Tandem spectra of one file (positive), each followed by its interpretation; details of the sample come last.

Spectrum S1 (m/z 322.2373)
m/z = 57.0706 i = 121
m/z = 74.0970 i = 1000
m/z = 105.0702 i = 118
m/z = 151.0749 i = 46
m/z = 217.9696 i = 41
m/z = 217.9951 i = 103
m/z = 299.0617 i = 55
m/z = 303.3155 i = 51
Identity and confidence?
Composition C19H32NO3+; not identified further. Confidence 0.95. RT 9.8 min.
Annotated peaks: m/z 57.0706 C4H9+; m/z 74.0970 C4H12N+; m/z 105.0702 C8H9+; m/z 151.0749 C9H11O2+

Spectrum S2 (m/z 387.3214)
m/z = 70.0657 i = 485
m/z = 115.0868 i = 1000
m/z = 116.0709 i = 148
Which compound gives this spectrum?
C21H42N2O4, [M+H]+: 3-hydroxyhexadecanoyl ornithine or an isomer (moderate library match). CCCCCCCCCCCCCC(O)CC(=O)NC(CCCN)C(=O)O Chain isomers are possible. RT 9.8 min.
Annotated peaks: m/z 70.0657 C4H8N+; m/z 115.0868 C5H11N2O+; m/z 116.0709 C5H10NO2+

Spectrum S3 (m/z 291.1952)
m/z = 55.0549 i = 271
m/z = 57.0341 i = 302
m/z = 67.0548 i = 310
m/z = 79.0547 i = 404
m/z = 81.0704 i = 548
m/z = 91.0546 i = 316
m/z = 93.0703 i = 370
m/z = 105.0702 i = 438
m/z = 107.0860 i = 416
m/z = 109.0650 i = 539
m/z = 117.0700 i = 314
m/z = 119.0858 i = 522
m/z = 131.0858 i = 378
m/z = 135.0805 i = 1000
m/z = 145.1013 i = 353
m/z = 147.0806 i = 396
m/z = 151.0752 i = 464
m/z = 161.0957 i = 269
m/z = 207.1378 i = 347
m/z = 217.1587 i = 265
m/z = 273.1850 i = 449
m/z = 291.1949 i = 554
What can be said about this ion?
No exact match. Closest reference: FA 18:3;O2 ([M+H-H2O]+ 293.2111), shifted by -2.0157 (-H2). 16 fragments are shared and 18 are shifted. Ion formula C18H27O3+. The formula is firmer than the structure. RT 9.8 min.
Annotated peaks: m/z 55.0549 C4H7+; m/z 57.0341 C3H5O+; m/z 67.0548 C5H7+; m/z 79.0547 C6H7+; m/z 81.0704 C6H9+; m/z 91.0546 C7H7+; m/z 93.0703 C7H9+; m/z 105.0702 C8H9+; m/z 107.0860 C8H11+; m/z 109.0650 C7H9O+; m/z 117.0700 C9H9+; m/z 119.0858 C9H11+; m/z 131.0858 C10H11+; m/z 135.0805 C9H11O+; m/z 145.1013 C11H13+; m/z 147.0806 C10H11O+; m/z 161.0957 C11H13O+; m/z 273.1850 C18H25O2+; m/z 291.1949 C18H27O3+ (precursor)

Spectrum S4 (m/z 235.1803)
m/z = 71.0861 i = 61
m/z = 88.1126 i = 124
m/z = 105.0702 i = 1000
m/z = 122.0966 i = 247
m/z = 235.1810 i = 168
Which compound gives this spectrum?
Likely formula C14H22N2O ([M+H]+, ion C14H23N2O+). Likely class: Benzene and substituted derivatives. Confidence 0.96. RT 10.0 min.
Annotated peaks: m/z 71.0861 C5H11+; m/z 88.1126 C5H14N+; m/z 105.0702 C8H9+; m/z 122.0966 C8H12N+; m/z 235.1810 C14H23N2O+ (precursor)
Structure candidates for C14H22N2O [M+H]+, most likely first: 1-(2,2-dimethylpropyl)-3-(2-phenylethyl)urea, CC(C)(C)CNC(=O)NCCc1ccccc1, p=0.30; 1-(3-methylbutyl)-3-(2-phenylethyl)urea, CC(C)CCNC(=O)NCCc1ccccc1, p=0.20; 1-pentyl-3-(2-phenylethyl)urea, CCCCCNC(=O)NCCc1ccccc1, p=0.10; 1-(3-methylbutan-2-yl)-3-(2-phenylethyl)urea, CC(C)C(C)NC(=O)NCCc1ccccc1, p=0.08; something else, p=0.32

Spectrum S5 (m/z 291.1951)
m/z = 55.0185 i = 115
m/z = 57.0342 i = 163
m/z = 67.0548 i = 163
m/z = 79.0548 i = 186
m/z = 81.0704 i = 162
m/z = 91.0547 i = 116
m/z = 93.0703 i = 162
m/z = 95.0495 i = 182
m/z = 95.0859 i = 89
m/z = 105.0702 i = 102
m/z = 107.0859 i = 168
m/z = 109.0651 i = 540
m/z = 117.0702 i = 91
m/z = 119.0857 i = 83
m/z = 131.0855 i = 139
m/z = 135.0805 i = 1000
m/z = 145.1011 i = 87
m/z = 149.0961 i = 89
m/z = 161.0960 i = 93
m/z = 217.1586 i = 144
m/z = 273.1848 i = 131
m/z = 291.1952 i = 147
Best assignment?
Composition C18H27O3+; not identified further. Confidence 1.00. RT 10.2 min.
Annotated peaks: m/z 55.0185 C3H3O+; m/z 57.0342 C3H5O+; m/z 67.0548 C5H7+; m/z 79.0548 C6H7+; m/z 81.0704 C6H9+; m/z 91.0547 C7H7+; m/z 93.0703 C7H9+; m/z 95.0495 C6H7O+; m/z 95.0859 C7H11+; m/z 105.0702 C8H9+; m/z 107.0859 C8H11+; m/z 109.0651 C7H9O+; m/z 117.0702 C9H9+; m/z 119.0857 C9H11+; m/z 131.0855 C10H11+; m/z 135.0805 C9H11O+; m/z 145.1011 C11H13+; m/z 149.0961 C10H13O+; m/z 161.0960 C11H13O+; m/z 217.1586 C15H21O+; m/z 273.1848 C18H25O2+; m/z 291.1952 C18H27O3+ (precursor)

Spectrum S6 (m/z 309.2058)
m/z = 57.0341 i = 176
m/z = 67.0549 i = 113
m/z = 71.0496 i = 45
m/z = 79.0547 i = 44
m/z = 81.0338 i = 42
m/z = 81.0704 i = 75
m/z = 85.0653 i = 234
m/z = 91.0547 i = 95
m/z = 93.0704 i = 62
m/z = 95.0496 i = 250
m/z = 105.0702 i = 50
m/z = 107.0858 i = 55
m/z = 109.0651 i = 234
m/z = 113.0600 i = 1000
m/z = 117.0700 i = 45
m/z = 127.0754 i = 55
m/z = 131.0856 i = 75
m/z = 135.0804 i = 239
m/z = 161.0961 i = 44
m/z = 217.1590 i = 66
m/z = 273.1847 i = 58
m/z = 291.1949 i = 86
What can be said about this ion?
Composition C18H29O4+; not identified further. Confidence 0.97. RT 10.3 min.
Annotated peaks: m/z 57.0341 C3H5O+; m/z 67.0549 C5H7+; m/z 71.0496 C4H7O+; m/z 79.0547 C6H7+; m/z 81.0338 C5H5O+; m/z 81.0704 C6H9+; m/z 85.0653 C5H9O+; m/z 91.0547 C7H7+; m/z 93.0704 C7H9+; m/z 95.0496 C6H7O+; m/z 105.0702 C8H9+; m/z 107.0858 C8H11+; m/z 109.0651 C7H9O+; m/z 113.0600 C6H9O2+; m/z 117.0700 C9H9+; m/z 127.0754 C7H11O2+; m/z 131.0856 C10H11+; m/z 135.0804 C9H11O+; m/z 161.0961 C11H13O+; m/z 217.1590 C15H21O+; m/z 273.1847 C18H25O2+

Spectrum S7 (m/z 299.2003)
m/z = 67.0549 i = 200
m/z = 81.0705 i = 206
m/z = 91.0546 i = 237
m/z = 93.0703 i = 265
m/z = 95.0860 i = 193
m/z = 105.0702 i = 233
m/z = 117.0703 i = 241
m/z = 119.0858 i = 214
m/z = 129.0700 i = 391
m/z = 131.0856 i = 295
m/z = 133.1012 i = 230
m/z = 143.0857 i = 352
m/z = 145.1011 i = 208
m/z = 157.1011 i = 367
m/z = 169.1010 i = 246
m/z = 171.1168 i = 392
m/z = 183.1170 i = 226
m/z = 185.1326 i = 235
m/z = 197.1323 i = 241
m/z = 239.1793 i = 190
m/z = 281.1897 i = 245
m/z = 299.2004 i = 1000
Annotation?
Composition C20H27O2+; not identified further. Confidence 1.00. RT 10.3 min.
Annotated peaks: m/z 67.0549 C5H7+; m/z 81.0705 C6H9+; m/z 91.0546 C7H7+; m/z 93.0703 C7H9+; m/z 95.0860 C7H11+; m/z 105.0702 C8H9+; m/z 117.0703 C9H9+; m/z 119.0858 C9H11+; m/z 129.0700 C10H9+; m/z 131.0856 C10H11+; m/z 133.1012 C10H13+; m/z 143.0857 C11H11+; m/z 145.1011 C11H13+; m/z 157.1011 C12H13+; m/z 169.1010 C13H13+; m/z 171.1168 C13H15+; m/z 183.1170 C14H15+; m/z 185.1326 C14H17+; m/z 197.1323 C15H17+; m/z 239.1793 C18H23+; m/z 281.1897 C20H25O+; m/z 299.2004 C20H27O2+ (precursor)

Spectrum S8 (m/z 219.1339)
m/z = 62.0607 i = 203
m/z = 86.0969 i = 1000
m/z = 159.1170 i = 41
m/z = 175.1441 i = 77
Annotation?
Likely formula C9H18N2O4 ([M+H]+, ion C9H19N2O4+). Likely class: Carboxylic acids and derivatives. Confidence 0.92. RT 10.3 min.
Annotated peaks: m/z 62.0607 C2H8NO+; m/z 86.0969 C5H12N+; m/z 175.1441 C8H19N2O2+
Structure candidates for C9H18N2O4 [M+H]+, most likely first: isoleucylserine, CCC(C)C(N)C(=O)NC(CO)C(=O)O, p=0.18; something else, p=0.82

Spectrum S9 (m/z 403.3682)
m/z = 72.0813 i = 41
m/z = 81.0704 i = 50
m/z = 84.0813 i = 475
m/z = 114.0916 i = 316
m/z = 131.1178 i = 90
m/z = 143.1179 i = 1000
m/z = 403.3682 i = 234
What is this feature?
Likely formula C26H46N2O ([M+H]+, ion C26H47N2O+). Likely class: Prenol lipids. Confidence 0.96. RT 10.4 min.
Annotated peaks: m/z 72.0813 C4H10N+; m/z 81.0704 C6H9+; m/z 84.0813 C5H10N+; m/z 114.0916 C6H12NO+; m/z 131.1178 C6H15N2O+; m/z 143.1179 C7H15N2O+; m/z 403.3682 C26H47N2O+ (precursor)
Structure candidates for C26H46N2O [M+H]+, most likely first: CC(=O)NCCCCNCC=C(C)CCC=C(C)CCC=C(C)CCC=C(C)C (in silico), p=0.10; C=C1CCC2C(C)(C)CCCC2(C)C1CCC(C)=CCNCCCCNC(C)=O (in silico), p=0.03; something else, p=0.87

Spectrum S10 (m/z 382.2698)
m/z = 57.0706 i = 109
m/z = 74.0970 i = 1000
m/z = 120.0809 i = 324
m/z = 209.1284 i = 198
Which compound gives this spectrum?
Ion formula probably C20H36N3O4+. Confidence 0.59. RT 10.4 min.
Annotated peaks: m/z 57.0706 C4H9+; m/z 74.0970 C4H12N+; m/z 120.0809 C8H10N+; m/z 209.1284 C11H17N2O2+
Structure candidates for C20H35N3O4 [M+H]+, most likely first: CCN(CC)C(=O)Nc1ccc(OCC(O)CNC(C)(C)C)c(C(C)O)c1 (in silico), p=0.19; something else, p=0.81

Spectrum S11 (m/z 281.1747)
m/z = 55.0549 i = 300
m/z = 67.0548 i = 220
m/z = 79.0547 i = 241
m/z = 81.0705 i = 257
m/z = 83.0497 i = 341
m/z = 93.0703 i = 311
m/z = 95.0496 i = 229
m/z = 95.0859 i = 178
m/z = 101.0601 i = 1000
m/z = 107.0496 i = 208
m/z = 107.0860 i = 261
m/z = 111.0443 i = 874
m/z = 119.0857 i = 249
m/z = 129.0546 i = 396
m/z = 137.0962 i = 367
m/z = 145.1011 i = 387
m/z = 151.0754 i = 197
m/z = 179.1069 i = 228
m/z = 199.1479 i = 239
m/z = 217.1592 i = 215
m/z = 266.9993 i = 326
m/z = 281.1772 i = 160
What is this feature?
Composition C16H25O4+; not identified further. Confidence 1.00. RT 10.4 min.
Annotated peaks: m/z 55.0549 C4H7+; m/z 67.0548 C5H7+; m/z 79.0547 C6H7+; m/z 81.0705 C6H9+; m/z 83.0497 C5H7O+; m/z 93.0703 C7H9+; m/z 95.0496 C6H7O+; m/z 95.0859 C7H11+; m/z 101.0601 C5H9O2+; m/z 107.0496 C7H7O+; m/z 107.0860 C8H11+; m/z 111.0443 C6H7O2+; m/z 119.0857 C9H11+; m/z 129.0546 C6H9O3+; m/z 137.0962 C9H13O+; m/z 145.1011 C11H13+; m/z 151.0754 C9H11O2+; m/z 179.1069 C11H15O2+; m/z 199.1479 C15H19+; m/z 217.1592 C15H21O+; m/z 281.1772 C16H25O4+ (precursor)
Structure candidates for C16H24O4 [M+H]+, most likely first: CC1CCCC=CC2CC(O)CC2C(O)C=CC(=O)O1, p=0.48; something else, p=0.52

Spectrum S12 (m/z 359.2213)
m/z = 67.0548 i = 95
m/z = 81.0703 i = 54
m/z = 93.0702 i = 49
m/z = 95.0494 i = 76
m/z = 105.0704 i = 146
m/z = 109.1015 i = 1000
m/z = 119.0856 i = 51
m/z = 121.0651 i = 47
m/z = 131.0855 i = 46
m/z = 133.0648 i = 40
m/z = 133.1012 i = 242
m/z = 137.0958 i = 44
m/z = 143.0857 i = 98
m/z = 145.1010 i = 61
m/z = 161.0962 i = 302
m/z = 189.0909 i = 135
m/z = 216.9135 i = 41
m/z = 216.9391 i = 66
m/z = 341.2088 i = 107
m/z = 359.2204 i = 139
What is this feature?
Composition C22H31O4+; not identified further. Confidence 1.00. RT 10.5 min.
Annotated peaks: m/z 67.0548 C5H7+; m/z 81.0703 C6H9+; m/z 93.0702 C7H9+; m/z 95.0494 C6H7O+; m/z 105.0704 C8H9+; m/z 109.1015 C8H13+; m/z 119.0856 C9H11+; m/z 121.0651 C8H9O+; m/z 131.0855 C10H11+; m/z 133.0648 C9H9O+; m/z 133.1012 C10H13+; m/z 137.0958 C9H13O+; m/z 143.0857 C11H11+; m/z 145.1010 C11H13+; m/z 161.0962 C11H13O+; m/z 189.0909 C12H13O2+; m/z 359.2204 C22H31O4+ (precursor)

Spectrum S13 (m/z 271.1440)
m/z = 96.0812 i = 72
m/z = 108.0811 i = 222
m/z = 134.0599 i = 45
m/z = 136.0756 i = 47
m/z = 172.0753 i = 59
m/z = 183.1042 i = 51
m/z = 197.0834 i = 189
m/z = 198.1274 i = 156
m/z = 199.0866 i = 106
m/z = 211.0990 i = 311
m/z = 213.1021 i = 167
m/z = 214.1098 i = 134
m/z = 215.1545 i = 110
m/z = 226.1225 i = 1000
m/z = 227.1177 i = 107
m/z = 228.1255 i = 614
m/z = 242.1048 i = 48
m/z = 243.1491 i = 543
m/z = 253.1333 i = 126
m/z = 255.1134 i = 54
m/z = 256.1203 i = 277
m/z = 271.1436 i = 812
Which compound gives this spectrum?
Likely formula C16H18N2O2 ([M+H]+, ion C16H19N2O2+). Confidence 0.91. RT 10.6 min.
Annotated peaks: m/z 96.0812 C6H10N+; m/z 108.0811 C7H10N+; m/z 134.0599 C8H8NO+; m/z 136.0756 C8H10NO+; m/z 172.0753 C11H10NO+; m/z 197.0834 C13H11NO+•; m/z 198.1274 C14H16N+; m/z 199.0866 C12H11N2O+; m/z 211.0990 C14H13NO+•; m/z 213.1021 C13H13N2O+; m/z 214.1098 C13H14N2O+•; m/z 215.1545 C14H19N2+; m/z 226.1225 C15H16NO+; m/z 227.1177 C14H15N2O+; m/z 228.1255 C14H16N2O+•; m/z 243.1491 C15H19N2O+; m/z 253.1333 C16H17N2O+; m/z 255.1134 C15H15N2O2+; m/z 256.1203 C15H16N2O2+•; m/z 271.1436 C16H19N2O2+ (precursor)

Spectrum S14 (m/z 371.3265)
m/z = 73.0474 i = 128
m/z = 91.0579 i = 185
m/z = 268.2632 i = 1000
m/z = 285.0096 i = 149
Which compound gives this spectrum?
Composition C21H43N2O3+; not identified further. Confidence 1.00. RT 10.6 min.
Annotated peaks: m/z 268.2632 C17H34NO+

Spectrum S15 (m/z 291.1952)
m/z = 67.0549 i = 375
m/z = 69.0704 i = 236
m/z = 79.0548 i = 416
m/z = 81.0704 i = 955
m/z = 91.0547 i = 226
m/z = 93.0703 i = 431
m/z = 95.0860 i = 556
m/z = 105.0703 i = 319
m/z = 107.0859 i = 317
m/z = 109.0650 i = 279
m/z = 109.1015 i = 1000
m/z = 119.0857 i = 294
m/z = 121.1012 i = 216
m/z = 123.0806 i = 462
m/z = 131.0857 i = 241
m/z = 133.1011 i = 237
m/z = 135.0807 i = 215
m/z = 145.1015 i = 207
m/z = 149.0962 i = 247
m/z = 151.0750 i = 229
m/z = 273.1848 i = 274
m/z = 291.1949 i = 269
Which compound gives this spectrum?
Composition C18H27O3+; not identified further. Confidence 1.00. RT 10.6 min.
Annotated peaks: m/z 67.0549 C5H7+; m/z 69.0704 C5H9+; m/z 79.0548 C6H7+; m/z 81.0704 C6H9+; m/z 91.0547 C7H7+; m/z 93.0703 C7H9+; m/z 95.0860 C7H11+; m/z 105.0703 C8H9+; m/z 107.0859 C8H11+; m/z 109.0650 C7H9O+; m/z 109.1015 C8H13+; m/z 119.0857 C9H11+; m/z 121.1012 C9H13+; m/z 123.0806 C8H11O+; m/z 131.0857 C10H11+; m/z 133.1011 C10H13+; m/z 135.0807 C9H11O+; m/z 145.1015 C11H13+; m/z 149.0962 C10H13O+; m/z 151.0750 C9H11O2+; m/z 273.1848 C18H25O2+; m/z 291.1949 C18H27O3+ (precursor)

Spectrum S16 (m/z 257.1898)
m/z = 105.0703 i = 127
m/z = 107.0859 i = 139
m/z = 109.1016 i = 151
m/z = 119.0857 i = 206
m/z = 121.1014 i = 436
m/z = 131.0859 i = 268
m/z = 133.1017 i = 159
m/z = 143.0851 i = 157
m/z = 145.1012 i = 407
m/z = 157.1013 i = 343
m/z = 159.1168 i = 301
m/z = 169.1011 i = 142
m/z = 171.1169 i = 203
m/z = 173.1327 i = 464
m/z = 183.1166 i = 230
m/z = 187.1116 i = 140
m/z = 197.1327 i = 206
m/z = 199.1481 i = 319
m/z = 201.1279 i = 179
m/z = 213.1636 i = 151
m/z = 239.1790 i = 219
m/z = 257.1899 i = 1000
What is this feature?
Composition C18H25O+; not identified further. Likely class: Prenol lipids. Confidence 1.00. RT 10.6 min.
Annotated peaks: m/z 105.0703 C8H9+; m/z 107.0859 C8H11+; m/z 109.1016 C8H13+; m/z 119.0857 C9H11+; m/z 121.1014 C9H13+; m/z 131.0859 C10H11+; m/z 133.1017 C10H13+; m/z 143.0851 C11H11+; m/z 145.1012 C11H13+; m/z 157.1013 C12H13+; m/z 159.1168 C12H15+; m/z 169.1011 C13H13+; m/z 171.1169 C13H15+; m/z 173.1327 C13H17+; m/z 183.1166 C14H15+; m/z 187.1116 C13H15O+; m/z 197.1327 C15H17+; m/z 199.1481 C15H19+; m/z 201.1279 C14H17O+; m/z 213.1636 C16H21+; m/z 257.1899 C18H25O+ (precursor)

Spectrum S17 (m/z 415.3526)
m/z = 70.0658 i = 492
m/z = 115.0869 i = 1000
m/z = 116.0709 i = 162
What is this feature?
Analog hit: 3-hydroxyhexadecanoyl ornithine | CCCCCCCCCCCCCC(O)CC(=O)NC(CCCN)C(=O)O | [M+H]+ | delta +28.0313 | +C2H4. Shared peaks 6, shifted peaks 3. That gives C23H46N2O4 ([M+H]+). Treat the relationship as a lead only. RT 10.8 min.
Annotated peaks: m/z 70.0658 C4H8N+; m/z 115.0869 C5H11N2O+; m/z 116.0709 C5H10NO2+

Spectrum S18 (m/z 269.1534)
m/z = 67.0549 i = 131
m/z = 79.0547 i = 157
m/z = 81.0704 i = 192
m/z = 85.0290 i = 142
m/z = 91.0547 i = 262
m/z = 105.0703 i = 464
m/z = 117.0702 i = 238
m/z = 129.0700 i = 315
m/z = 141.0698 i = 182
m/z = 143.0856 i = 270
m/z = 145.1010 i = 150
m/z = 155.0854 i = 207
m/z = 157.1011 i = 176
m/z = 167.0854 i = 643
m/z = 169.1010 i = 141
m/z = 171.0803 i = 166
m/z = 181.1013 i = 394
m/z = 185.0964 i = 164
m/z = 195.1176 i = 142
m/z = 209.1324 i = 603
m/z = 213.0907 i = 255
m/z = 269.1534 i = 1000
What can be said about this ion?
Composition C18H21O2+; not identified further. Confidence 1.00. RT 10.8 min.
Annotated peaks: m/z 67.0549 C5H7+; m/z 79.0547 C6H7+; m/z 81.0704 C6H9+; m/z 85.0290 C4H5O2+; m/z 91.0547 C7H7+; m/z 105.0703 C8H9+; m/z 117.0702 C9H9+; m/z 129.0700 C10H9+; m/z 141.0698 C11H9+; m/z 143.0856 C11H11+; m/z 145.1010 C11H13+; m/z 155.0854 C12H11+; m/z 157.1011 C12H13+; m/z 167.0854 C13H11+; m/z 169.1010 C13H13+; m/z 171.0803 C12H11O+; m/z 181.1013 C14H13+; m/z 185.0964 C13H13O+; m/z 195.1176 C15H15+; m/z 209.1324 C16H17+; m/z 213.0907 C14H13O2+; m/z 269.1534 C18H21O2+ (precursor)

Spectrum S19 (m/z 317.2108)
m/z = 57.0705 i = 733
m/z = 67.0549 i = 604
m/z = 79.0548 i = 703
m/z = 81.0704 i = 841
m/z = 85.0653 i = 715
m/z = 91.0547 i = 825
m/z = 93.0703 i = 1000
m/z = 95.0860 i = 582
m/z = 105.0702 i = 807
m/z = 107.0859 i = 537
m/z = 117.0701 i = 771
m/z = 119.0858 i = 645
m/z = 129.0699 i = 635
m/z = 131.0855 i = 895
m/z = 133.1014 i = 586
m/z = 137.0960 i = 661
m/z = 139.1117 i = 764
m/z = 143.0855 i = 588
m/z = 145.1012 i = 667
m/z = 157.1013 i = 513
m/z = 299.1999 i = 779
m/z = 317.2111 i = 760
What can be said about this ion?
Ion formula probably C20H29O3+. Confidence 0.81. RT 10.9 min.
Annotated peaks: m/z 57.0705 C4H9+; m/z 67.0549 C5H7+; m/z 79.0548 C6H7+; m/z 81.0704 C6H9+; m/z 85.0653 C5H9O+; m/z 91.0547 C7H7+; m/z 93.0703 C7H9+; m/z 95.0860 C7H11+; m/z 105.0702 C8H9+; m/z 107.0859 C8H11+; m/z 117.0701 C9H9+; m/z 119.0858 C9H11+; m/z 129.0699 C10H9+; m/z 131.0855 C10H11+; m/z 133.1014 C10H13+; m/z 137.0960 C9H13O+; m/z 139.1117 C9H15O+; m/z 143.0855 C11H11+; m/z 145.1012 C11H13+; m/z 157.1013 C12H13+; m/z 317.2111 C20H29O3+ (precursor)

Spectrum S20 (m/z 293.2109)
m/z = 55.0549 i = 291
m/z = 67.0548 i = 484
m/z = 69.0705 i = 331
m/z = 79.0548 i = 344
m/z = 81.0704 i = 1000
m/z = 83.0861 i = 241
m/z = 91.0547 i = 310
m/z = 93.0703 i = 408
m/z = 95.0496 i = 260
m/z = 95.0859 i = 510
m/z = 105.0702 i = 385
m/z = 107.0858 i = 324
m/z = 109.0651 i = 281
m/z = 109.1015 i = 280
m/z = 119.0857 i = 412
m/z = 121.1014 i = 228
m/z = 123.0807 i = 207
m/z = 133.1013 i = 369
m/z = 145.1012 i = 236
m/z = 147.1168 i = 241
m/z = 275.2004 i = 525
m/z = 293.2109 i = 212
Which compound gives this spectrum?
Composition C18H29O3+; not identified further. Likely class: Fatty Acyls. Confidence 1.00. RT 10.9 min.
Annotated peaks: m/z 55.0549 C4H7+; m/z 67.0548 C5H7+; m/z 69.0705 C5H9+; m/z 79.0548 C6H7+; m/z 81.0704 C6H9+; m/z 83.0861 C6H11+; m/z 91.0547 C7H7+; m/z 93.0703 C7H9+; m/z 95.0496 C6H7O+; m/z 95.0859 C7H11+; m/z 105.0702 C8H9+; m/z 107.0858 C8H11+; m/z 109.0651 C7H9O+; m/z 109.1015 C8H13+; m/z 119.0857 C9H11+; m/z 121.1014 C9H13+; m/z 123.0807 C8H11O+; m/z 133.1013 C10H13+; m/z 145.1012 C11H13+; m/z 147.1168 C11H15+; m/z 275.2004 C18H27O2+; m/z 293.2109 C18H29O3+ (precursor)

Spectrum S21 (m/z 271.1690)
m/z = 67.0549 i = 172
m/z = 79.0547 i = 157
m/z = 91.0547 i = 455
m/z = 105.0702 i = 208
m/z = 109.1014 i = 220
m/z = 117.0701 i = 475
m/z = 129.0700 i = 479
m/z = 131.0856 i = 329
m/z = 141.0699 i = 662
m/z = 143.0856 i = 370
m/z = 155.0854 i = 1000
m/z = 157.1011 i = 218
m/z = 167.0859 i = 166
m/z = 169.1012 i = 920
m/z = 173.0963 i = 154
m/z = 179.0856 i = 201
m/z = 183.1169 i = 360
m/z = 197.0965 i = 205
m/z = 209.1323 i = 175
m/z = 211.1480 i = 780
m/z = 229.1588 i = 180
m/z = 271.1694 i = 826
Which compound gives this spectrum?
Composition C18H23O2+; not identified further. Confidence 1.00. RT 10.9 min.
Annotated peaks: m/z 67.0549 C5H7+; m/z 79.0547 C6H7+; m/z 91.0547 C7H7+; m/z 105.0702 C8H9+; m/z 109.1014 C8H13+; m/z 117.0701 C9H9+; m/z 129.0700 C10H9+; m/z 131.0856 C10H11+; m/z 141.0699 C11H9+; m/z 143.0856 C11H11+; m/z 155.0854 C12H11+; m/z 157.1011 C12H13+; m/z 167.0859 C13H11+; m/z 169.1012 C13H13+; m/z 173.0963 C12H13O+; m/z 183.1169 C14H15+; m/z 197.0965 C14H13O+; m/z 209.1323 C16H17+; m/z 211.1480 C16H19+; m/z 229.1588 C16H21O+; m/z 271.1694 C18H23O2+ (precursor)

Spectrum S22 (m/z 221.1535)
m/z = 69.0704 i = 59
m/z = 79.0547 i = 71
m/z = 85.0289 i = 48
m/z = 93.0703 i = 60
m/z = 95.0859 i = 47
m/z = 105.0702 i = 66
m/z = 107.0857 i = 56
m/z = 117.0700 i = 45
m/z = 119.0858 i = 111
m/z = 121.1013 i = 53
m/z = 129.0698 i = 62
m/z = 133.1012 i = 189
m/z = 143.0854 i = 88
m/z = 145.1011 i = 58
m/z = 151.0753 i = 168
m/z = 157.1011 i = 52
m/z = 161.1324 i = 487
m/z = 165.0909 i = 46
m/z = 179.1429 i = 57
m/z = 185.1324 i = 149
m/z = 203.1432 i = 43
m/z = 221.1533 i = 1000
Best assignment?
Composition C14H21O2+; not identified further. Confidence 0.99. RT 10.9 min.
Annotated peaks: m/z 69.0704 C5H9+; m/z 79.0547 C6H7+; m/z 85.0289 C4H5O2+; m/z 93.0703 C7H9+; m/z 95.0859 C7H11+; m/z 105.0702 C8H9+; m/z 107.0857 C8H11+; m/z 117.0700 C9H9+; m/z 119.0858 C9H11+; m/z 121.1013 C9H13+; m/z 133.1012 C10H13+; m/z 143.0854 C11H11+; m/z 145.1011 C11H13+; m/z 151.0753 C9H11O2+; m/z 157.1011 C12H13+; m/z 161.1324 C12H17+; m/z 165.0909 C10H13O2+; m/z 179.1429 C12H19O+; m/z 185.1324 C14H17+; m/z 203.1432 C14H19O+; m/z 221.1533 C14H21O2+ (precursor)

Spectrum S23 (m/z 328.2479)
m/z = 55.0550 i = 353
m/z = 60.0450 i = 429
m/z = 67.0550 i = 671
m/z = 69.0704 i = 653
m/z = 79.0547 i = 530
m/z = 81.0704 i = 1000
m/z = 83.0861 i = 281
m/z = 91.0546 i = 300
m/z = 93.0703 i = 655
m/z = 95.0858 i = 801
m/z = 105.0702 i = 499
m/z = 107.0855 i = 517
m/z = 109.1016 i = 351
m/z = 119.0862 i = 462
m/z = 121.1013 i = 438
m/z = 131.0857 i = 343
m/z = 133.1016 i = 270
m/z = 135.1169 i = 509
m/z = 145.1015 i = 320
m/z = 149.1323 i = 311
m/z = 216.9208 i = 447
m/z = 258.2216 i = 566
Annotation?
Composition C18H34NO4+; not identified further. Confidence 1.00. RT 10.9 min.
Annotated peaks: m/z 55.0550 C4H7+; m/z 67.0550 C5H7+; m/z 69.0704 C5H9+; m/z 79.0547 C6H7+; m/z 81.0704 C6H9+; m/z 83.0861 C6H11+; m/z 91.0546 C7H7+; m/z 93.0703 C7H9+; m/z 95.0858 C7H11+; m/z 105.0702 C8H9+; m/z 107.0855 C8H11+; m/z 109.1016 C8H13+; m/z 119.0862 C9H11+; m/z 121.1013 C9H13+; m/z 131.0857 C10H11+; m/z 133.1016 C10H13+; m/z 135.1169 C10H15+; m/z 145.1015 C11H13+; m/z 149.1323 C11H17+

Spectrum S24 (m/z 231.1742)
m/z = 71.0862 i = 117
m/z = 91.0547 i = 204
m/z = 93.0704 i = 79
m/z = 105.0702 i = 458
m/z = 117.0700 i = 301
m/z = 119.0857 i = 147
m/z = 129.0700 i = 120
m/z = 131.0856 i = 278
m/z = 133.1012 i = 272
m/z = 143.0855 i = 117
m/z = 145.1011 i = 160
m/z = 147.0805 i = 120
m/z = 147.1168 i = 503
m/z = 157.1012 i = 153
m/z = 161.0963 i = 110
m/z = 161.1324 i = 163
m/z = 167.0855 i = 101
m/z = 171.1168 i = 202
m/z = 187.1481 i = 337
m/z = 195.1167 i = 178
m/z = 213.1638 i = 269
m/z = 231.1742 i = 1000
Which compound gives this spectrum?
Composition C16H23O+; not identified further. Confidence 1.00. RT 10.9 min.
Annotated peaks: m/z 71.0862 C5H11+; m/z 91.0547 C7H7+; m/z 93.0704 C7H9+; m/z 105.0702 C8H9+; m/z 117.0700 C9H9+; m/z 119.0857 C9H11+; m/z 129.0700 C10H9+; m/z 131.0856 C10H11+; m/z 133.1012 C10H13+; m/z 143.0855 C11H11+; m/z 145.1011 C11H13+; m/z 147.0805 C10H11O+; m/z 147.1168 C11H15+; m/z 157.1012 C12H13+; m/z 161.0963 C11H13O+; m/z 161.1324 C12H17+; m/z 171.1168 C13H15+; m/z 187.1481 C14H19+; m/z 213.1638 C16H21+; m/z 231.1742 C16H23O+ (precursor)

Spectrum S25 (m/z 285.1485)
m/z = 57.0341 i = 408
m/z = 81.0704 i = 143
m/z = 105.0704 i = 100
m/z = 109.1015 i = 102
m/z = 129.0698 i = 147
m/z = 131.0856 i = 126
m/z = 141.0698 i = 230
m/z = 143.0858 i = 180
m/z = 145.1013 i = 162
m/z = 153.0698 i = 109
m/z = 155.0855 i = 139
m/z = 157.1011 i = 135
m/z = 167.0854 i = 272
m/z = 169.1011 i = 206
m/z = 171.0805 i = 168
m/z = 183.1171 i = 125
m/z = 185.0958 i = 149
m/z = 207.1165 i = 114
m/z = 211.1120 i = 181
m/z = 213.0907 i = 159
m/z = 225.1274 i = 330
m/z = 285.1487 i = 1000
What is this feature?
Composition C18H21O3+; not identified further. Confidence 0.98. RT 10.9 min.
Annotated peaks: m/z 57.0341 C3H5O+; m/z 81.0704 C6H9+; m/z 105.0704 C8H9+; m/z 109.1015 C8H13+; m/z 129.0698 C10H9+; m/z 131.0856 C10H11+; m/z 141.0698 C11H9+; m/z 143.0858 C11H11+; m/z 145.1013 C11H13+; m/z 153.0698 C12H9+; m/z 155.0855 C12H11+; m/z 157.1011 C12H13+; m/z 167.0854 C13H11+; m/z 169.1011 C13H13+; m/z 171.0805 C12H11O+; m/z 183.1171 C14H15+; m/z 185.0958 C13H13O+; m/z 207.1165 C16H15+; m/z 211.1120 C15H15O+; m/z 213.0907 C14H13O2+; m/z 225.1274 C16H17O+; m/z 285.1487 C18H21O3+ (precursor)

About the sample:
Species: Rivularia sp.
Mass spectrometer: Q Exactive HF
Material: cyanobacterial biofilm crude extract
Study: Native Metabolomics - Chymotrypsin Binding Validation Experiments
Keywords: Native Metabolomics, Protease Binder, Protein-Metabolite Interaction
